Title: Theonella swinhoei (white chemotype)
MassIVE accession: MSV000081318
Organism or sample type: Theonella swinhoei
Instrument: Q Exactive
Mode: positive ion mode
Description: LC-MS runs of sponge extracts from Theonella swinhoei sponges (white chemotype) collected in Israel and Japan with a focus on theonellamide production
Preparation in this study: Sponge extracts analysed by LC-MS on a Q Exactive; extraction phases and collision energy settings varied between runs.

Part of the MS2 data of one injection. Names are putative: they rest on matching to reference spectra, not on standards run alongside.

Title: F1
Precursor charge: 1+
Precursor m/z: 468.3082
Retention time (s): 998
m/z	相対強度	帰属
57.0343	18
57.0708	25
58.0659	474	C3H8N+
62.0608	48	C2H8NO+
67.0549	14
70.0658	14
71.0862	37
72.0816	17
76.0763	33
81.0706	26
83.0861	35
85.1019	23
86.0972	18
89.0603	15
95.0861	46	C7H11+
97.1016	38
104.1074	93
109.1017	23
123.1171	24
155.0107	23
184.0733	39
187.1076	35
271.2625	21
296.2951	40
313.2732	289
314.2768	53
327.2889	1000
328.2923	245
-> [M+H]+ of LPE 17:0, C22H46NO7P (rule-based lipid annotation).

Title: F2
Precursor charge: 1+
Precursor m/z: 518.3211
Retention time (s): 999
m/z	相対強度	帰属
72.0815	94
73.0849	14
86.0970	189	C5H12N+
104.0711	15
104.1074	987	C5H14NO+
105.1104	50
146.9817	419	C2H5NaO4P+
184.0742	11
195.0035	28
313.2734	195
314.2764	35
339.2490	13
340.2546	10
341.2568	31
345.1707	12
428.2223	12
459.2466	1000
460.2500	272
518.3212	113	C24H50NNaO7P+ (precursor)
-> [M+Na]+ of LPC 16:0, C24H50NO7P; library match, given at the level the spectrum supports. The spectrum gives chain length, not branching or attachment site. Class: lysophosphatidylcholine.

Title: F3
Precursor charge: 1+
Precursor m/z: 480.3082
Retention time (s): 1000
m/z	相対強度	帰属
56.0503	14
58.0659	1000	C3H8N+
59.0692	14
62.0607	88	C2H8NO+
69.0455	36
69.0705	15
72.0813	14
76.0763	73	C3H10NO+
81.0704	18
83.0861	38
85.0765	18
95.0860	41	C7H11+
97.1016	14
104.1073	194	C5H14NO+
109.1015	29
135.1167	15
155.0110	61	C3H8O5P+
168.0779	109	C5H15NO3P+
184.0740	52	C5H15NO4P+
227.1568	32
308.2942	45
325.2733	730
326.2758	177
339.2888	562
340.2919	118
423.3749	45
461.4267	75
462.4339	30
-> The ion is best explained as C23H47NO7P+.

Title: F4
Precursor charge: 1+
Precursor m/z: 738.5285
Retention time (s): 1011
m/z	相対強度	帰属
57.0705	26
67.0550	21
69.0704	23
71.0861	24
81.0704	73	C6H9+
83.0859	56	C6H11+
92.0998	41
95.0858	65	C7H11+
97.1015	28
109.1013	70	C8H13+
120.9662	29
121.1014	27
123.0416	23
135.1168	24
164.0080	95
184.0718	17
237.0085	14
237.2222	31
239.2366	62
263.0669	18
271.3141	15
311.2571	55
549.4024	33
549.4874	1000	C35H65O4+ (C3H12NO6P lost)
550.4897	305
575.5033	27
597.4829	27
-> Level 3: PG 32:1 | C38H73O10P | [M+NH4]+.

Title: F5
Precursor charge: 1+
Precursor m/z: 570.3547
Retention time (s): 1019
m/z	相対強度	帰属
86.0969	25
89.0601	149
92.0994	37
99.9175	18
104.1074	277	C5H14NO+
133.0861	114
147.0703	20
177.1117	25
184.0731	1000	C5H15NO4P+
185.0761	39
215.1268	46
227.9329	19
268.7517	18
311.2935	91
451.2164	74
512.2714	125
555.9782	22
-> [M+H]+ of LPC 22:5, C30H52NO7P (rule-based lipid annotation). Double-bond position and branching are not determined.

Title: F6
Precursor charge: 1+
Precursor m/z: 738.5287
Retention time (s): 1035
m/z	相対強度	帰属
57.0706	31
69.0705	21
71.0864	31
83.0863	32
85.1017	22
92.0993	21
95.0859	54	C7H11+
97.1015	27
109.1014	31
120.9662	125
122.0169	24
135.1171	33
164.0081	134
237.2213	95	C16H29O+
239.2374	35
311.2610	68
338.2159	21
473.4918	24
488.8988	22
511.2635	27
549.4878	1000	C35H65O4+ (C3H12NO6P lost)
550.4921	357
572.2533	23
575.5040	31
597.4821	69
603.1423	21
635.7781	25
-> PG 32:1, C38H73O10P, [M+NH4]+; phosphatidylglycerol (or its isomer BMP) by its class-specific fragments. Sum composition; the individual chains are not resolved.

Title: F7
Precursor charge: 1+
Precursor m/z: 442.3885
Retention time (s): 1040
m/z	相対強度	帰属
57.0705	50	C4H9+
60.0815	160	C3H10N+
69.0454	176
69.0704	41	C5H9+
71.0860	25
81.0703	48	C6H9+
83.0857	49	C6H11+
85.0289	1000	C4H5O2+
85.1015	28
86.0320	49
95.0859	104	C7H11+
97.1014	62	C7H13+
109.1012	78	C8H13+
111.1169	28
119.0858	94	C9H11+
121.1010	56	C9H13+
133.1011	47	C10H13+
145.1009	28
199.1473	28
303.2676	144
304.2699	46
317.2831	59
361.2727	249
362.2756	69
383.3169	123	C23H43O4+ (C3H9N lost)
385.3035	69
423.3636	90
442.3878	936	C26H52NO4+ (precursor)
-> Fragments are those of a acylcarnitine. Mass fits CAR 19:0, C26H51NO4, as [M+H]+.

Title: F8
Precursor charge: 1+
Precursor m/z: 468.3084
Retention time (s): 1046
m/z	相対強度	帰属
57.0707	13
58.0659	143	C3H8N+
62.0608	126	C2H8NO+
71.0862	27
72.0814	50	C4H10N+
81.0702	20
83.0859	25
85.0290	68	C4H5O2+
89.0600	29
95.0858	32
99.0443	27
104.1073	178
109.1012	22
133.0860	12
141.0909	26
155.0101	59	C3H8O5P+
184.0737	32
216.0625	11
235.0962	11
281.1896	11
296.2941	63
313.2738	51	C19H37O3+ (C3H10NO4P lost)
321.1705	47
327.2888	1000
328.2921	258
407.2558	13
-> Fragments are those of a lysophosphatidylethanolamine. Mass fits LPE 17:0, C22H46NO7P, as [M+H]+.

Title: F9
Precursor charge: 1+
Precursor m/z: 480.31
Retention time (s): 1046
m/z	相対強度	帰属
69.0454	107
71.0863	61	C5H11+
81.0705	65	C6H9+
85.0289	952	C4H5O2+
89.0600	55	C4H9O2+
95.0863	50	C7H11+
97.1013	54	C7H13+
104.1072	187
155.0103	46	C3H8O5P+
168.0777	100	C9H12O3+•
227.1570	72
228.1600	56	C12H22NO3+
319.2640	68	C21H35O2+ (C2H12NO5P lost)
325.2732	1000
326.2760	200
327.2892	51	C20H39O3+ (C3H8NO4P lost)
337.2732	169
339.2885	805
340.2933	188
341.2090	143	C15H34O6P+ (C8H13NO lost)
363.1894	158
421.2952	347
421.3553	49
422.2964	41
423.3756	309
424.3790	118
461.4263	384
462.4288	206
-> Level 3: LPE 18:1 | C23H46NO7P | [M+H]+.

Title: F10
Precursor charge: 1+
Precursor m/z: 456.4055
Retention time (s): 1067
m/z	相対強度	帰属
57.0707	33
58.0659	472	C3H8N+
59.0692	88
60.0816	145	C3H10N+
69.0704	56	C5H9+
71.0863	28
81.0705	26
85.0289	1000	C4H5O2+
85.1017	27
86.0324	53
95.0859	64	C7H11+
97.1015	69	C7H13+
107.0856	28
109.1014	90	C8H13+
111.1172	23
119.0858	27
121.1014	23
123.1165	29
127.1115	18
135.1167	19
147.1170	23
159.1171	21
259.1691	89
393.3144	24
397.3317	142	C24H45O4+ (C3H9N lost)
398.3359	21
421.3459	25
456.4048	850	C27H54NO4+ (precursor)
-> CAR 20:0, C27H53NO4, [M+H]+; acylcarnitine by its class-specific fragments. The spectrum gives chain length, not branching or attachment site.

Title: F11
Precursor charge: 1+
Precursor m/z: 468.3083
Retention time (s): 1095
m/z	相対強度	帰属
57.0705	59	C4H9+
58.0658	219	C3H8N+
62.0608	141	C2H8NO+
71.0861	63	C5H11+
72.0815	251	C4H10N+
81.0703	48	C6H9+
85.0288	176	C4H5O2+
85.1016	43	C6H13+
86.0970	38
89.0602	346	C4H9O2+
92.1065	68
95.0859	50	C7H11+
104.1072	448	C5H14NO+
109.1005	43
123.1175	35
133.0861	326	C6H13O3+
177.1119	76	C8H17O4+
184.0733	61	C5H15NO4P+
231.1784	35
234.1027	36
283.1748	160
288.6820	37
296.2953	60	C19H38NO+ (C3H9O6P lost)
313.2711	64
314.2788	38
327.2888	1000
328.2922	294
353.2080	349
-> Formula only (level 4): ion C22H47NO7P+; adduct uncertain.

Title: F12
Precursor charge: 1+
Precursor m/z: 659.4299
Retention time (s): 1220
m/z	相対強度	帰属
67.0550	59	C5H7+
89.0602	268
95.0860	48	C7H11+
105.0703	44	C8H9+
107.0859	36	C8H11+
109.1015	1000	C8H13+
110.1047	55
119.0862	39	C9H11+
133.0858	226
133.1012	53	C10H13+
134.0897	36
137.0957	37	C9H13O+
147.0806	116	C10H11O+
149.0959	107	C10H13O+
157.1006	56
159.0805	54	C11H11O+
159.1161	40
171.1166	99	C13H15+
173.1321	51	C13H17+
183.1167	31	C14H15+
185.1324	87	C14H17+
195.1167	51	C15H15+
197.1323	46	C15H17+
199.1469	47
213.1273	36	C15H17O+
225.1280	35	C16H17O+
235.2049	32
263.1790	33
-> C42H58O6, [M+H]+: Fucoxanthin or an isomer (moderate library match). CC(=O)OC1CC(C)(C)C(=C=CC(C)=CC=CC(C)=CC=CC=C(C)C=CC=C(C)C(=O)CC23OC2(C)CC(O)CC3(C)C)C(C)(O)C1. Class: Lipids and lipid-like molecules / Prenol lipids.

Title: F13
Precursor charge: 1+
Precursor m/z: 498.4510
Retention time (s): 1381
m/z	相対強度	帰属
57.0706	17
60.0814	128	C3H10N+
85.0290	934	C4H5O2+
86.0324	17
89.0601	97
90.9772	21
92.0995	36
95.0860	30
104.1072	32
109.1013	18
117.0928	19
133.0859	78
133.1008	25
144.1028	20
156.9237	19
158.9630	26
181.9951	48
184.0730	125
194.9165	17
194.9603	18
215.0006	21
226.9511	40
257.1165	48
303.2640	21
325.2720	49
439.3769	82
498.4502	1000	C30H60NO4+ (precursor)
-> [M+H]+ of CAR 23:0, C30H59NO4 (rule-based lipid annotation). The spectrum gives chain length, not branching or attachment site.

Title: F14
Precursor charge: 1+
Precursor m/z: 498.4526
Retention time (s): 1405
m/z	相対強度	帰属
60.0815	139	C3H10N+
85.0289	1000	C4H5O2+
86.0322	39
86.0967	53	C5H12N+
89.0600	40
90.9772	18
92.1064	17
95.0858	15
104.1073	572	C5H14NO+
105.1106	191
133.0857	16
144.1015	38
158.9636	14
181.9959	63
184.0731	791
185.0769	229
186.0774	55
226.9509	34
257.1176	17
314.2751	16
325.2727	116
326.2776	31
439.3774	106
440.3808	40
466.4233	15
479.3312	84
480.3300	20
498.4505	877	C30H60NO4+ (precursor)
-> acylcarnitine; CAR 23:0; C30H59NO4; [M+H]+.

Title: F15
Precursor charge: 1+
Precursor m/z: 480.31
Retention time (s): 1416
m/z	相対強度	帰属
71.0862	200	C5H11+
75.0446	125	C3H7O2+
76.0762	97	C3H10NO+
85.1017	157	C6H13+
89.0601	106	C4H9O2+
92.1003	50
93.0550	98	C3H9O3+
95.0858	95	C7H11+
97.0288	251	C5H5O2+
97.1016	99	C7H13+
104.1073	192	C5H14NO+
115.0392	104	C5H7O3+
133.0861	104	C6H13O3+
153.0546	163	C8H9O3+
155.0102	50	C3H8O5P+
168.0790	175	C5H15NO3P+
171.0653	93	C8H11O4+
184.0729	97	C5H15NO4P+
189.0755	51
191.0911	96
225.0963	89
325.2729	1000
326.2759	276
327.2882	125
339.2898	365	C21H39O3+ (C2H8NO4P lost)
340.2904	46
423.3754	155
457.1774	145
-> The ion is best explained as C23H47NO7P+.

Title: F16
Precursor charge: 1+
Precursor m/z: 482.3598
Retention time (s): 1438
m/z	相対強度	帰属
57.0707	32	C4H9+
58.0659	292
59.0691	14
60.0815	29	C3H10N+
71.0861	43	C5H11+
75.0445	19	C3H7O2+
76.0762	22
85.1017	31	C6H13+
86.0969	132	C5H12N+
89.0602	62
104.1073	868	C5H14NO+
105.1105	40
124.9998	52	C2H6O4P+
133.0858	56
177.1124	14
184.0731	1000	C5H15NO4P+
185.0766	49
258.1098	14
283.1750	23
285.2423	20
299.2580	12
326.2764	49
327.2886	177
328.2927	40
341.3028	29
464.3133	54
482.3623	489	C24H53NO6P+ (precursor)
-> C24H52NO6P, [M+H]+: LPC O-16:0 or an isomer (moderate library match). Branching and the place of the chain on the backbone are not determined. Belongs to ether lysophosphatidylcholine.

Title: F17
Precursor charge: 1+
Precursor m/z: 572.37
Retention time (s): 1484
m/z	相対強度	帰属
82.9451	30
86.0968	65	C5H12N+
98.9848	42	H4O4P+
104.1074	676	C5H14NO+
184.0731	1000	C5H15NO4P+
212.2433	31
261.0356	49
290.9338	38
301.7719	40
311.2579	129	C19H35O3+
505.4295	38
554.3690	51
572.3751	50	C30H55NO7P+ (precursor)
-> Fragments are those of a lysophosphatidylcholine. Mass fits LPC 22:4, C30H54NO7P, as [M+H]+.
